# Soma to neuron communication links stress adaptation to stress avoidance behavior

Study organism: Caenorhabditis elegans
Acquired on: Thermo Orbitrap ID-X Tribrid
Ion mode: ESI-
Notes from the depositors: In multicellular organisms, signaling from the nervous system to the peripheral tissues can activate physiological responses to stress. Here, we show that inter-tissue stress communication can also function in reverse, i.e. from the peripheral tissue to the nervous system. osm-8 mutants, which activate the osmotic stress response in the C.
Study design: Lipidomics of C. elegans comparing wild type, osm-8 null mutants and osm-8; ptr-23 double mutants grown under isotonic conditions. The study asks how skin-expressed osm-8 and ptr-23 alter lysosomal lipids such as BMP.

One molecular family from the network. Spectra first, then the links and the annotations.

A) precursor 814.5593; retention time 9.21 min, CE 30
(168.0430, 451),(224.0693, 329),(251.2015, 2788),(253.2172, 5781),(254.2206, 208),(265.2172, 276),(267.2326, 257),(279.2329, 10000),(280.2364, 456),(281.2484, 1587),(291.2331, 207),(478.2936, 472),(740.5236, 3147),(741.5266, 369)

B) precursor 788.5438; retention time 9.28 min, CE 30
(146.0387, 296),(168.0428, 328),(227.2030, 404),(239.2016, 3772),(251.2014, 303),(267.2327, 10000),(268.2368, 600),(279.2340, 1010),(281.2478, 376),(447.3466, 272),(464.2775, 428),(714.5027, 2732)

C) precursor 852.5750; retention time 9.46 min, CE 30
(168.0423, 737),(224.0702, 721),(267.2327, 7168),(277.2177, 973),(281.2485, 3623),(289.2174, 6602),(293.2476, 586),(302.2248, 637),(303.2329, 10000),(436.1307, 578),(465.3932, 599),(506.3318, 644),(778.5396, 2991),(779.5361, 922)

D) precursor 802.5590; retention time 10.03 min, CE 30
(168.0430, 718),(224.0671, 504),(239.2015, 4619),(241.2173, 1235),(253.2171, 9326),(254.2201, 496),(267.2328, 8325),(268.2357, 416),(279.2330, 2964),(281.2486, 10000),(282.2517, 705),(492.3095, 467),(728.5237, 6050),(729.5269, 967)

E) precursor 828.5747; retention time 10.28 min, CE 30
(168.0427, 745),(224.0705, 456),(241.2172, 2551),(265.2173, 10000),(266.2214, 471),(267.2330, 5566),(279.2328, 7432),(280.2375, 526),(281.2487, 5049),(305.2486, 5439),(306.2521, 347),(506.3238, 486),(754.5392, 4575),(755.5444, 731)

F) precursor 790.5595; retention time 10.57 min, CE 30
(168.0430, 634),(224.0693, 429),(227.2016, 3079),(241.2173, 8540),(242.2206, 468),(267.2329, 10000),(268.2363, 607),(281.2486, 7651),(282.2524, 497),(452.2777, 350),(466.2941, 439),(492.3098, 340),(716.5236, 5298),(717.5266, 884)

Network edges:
D = F +C (11.9995)
F = B +H2 (2.0157)
C = F +C5H2 (62.0154)
E = F +C3H2 (38.0152)
A = D +C (12.0003)

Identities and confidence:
F: Level 3: PC 32:1 | C40H78NO8P | [M+CH3COO]-.
D: Fragments are those of a phosphatidylcholine. Mass fits PC 33:2, C41H78NO8P, as [M+CH3COO]-.
B: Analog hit: PC 33:2 | [M+CH3COO]- | delta -14.0157 | -CH2. Likely C40H76NO8P, observed as [M+CH3COO]-. Reads as one CH2 fewer (demethylated form or lower homolog). The formula is firmer than the structure.
C: Likely formula C45H80NO8P ([M+CH3COO]-, ion C47H83NO10P-). Likely class: Glycerophospholipids.
E: phosphatidylcholine; PC 35:3; C43H80NO8P; [M+CH3COO]-.
A: Main product ions: 740.5236 C41H75NO8P-, 279.2329 C18H31O2-, 253.2172 C16H29O2-, 251.2015 C16H27O2-. Level 3: PC 16:1_18:2 | C42H78NO8P | [M+CH3COO]-.
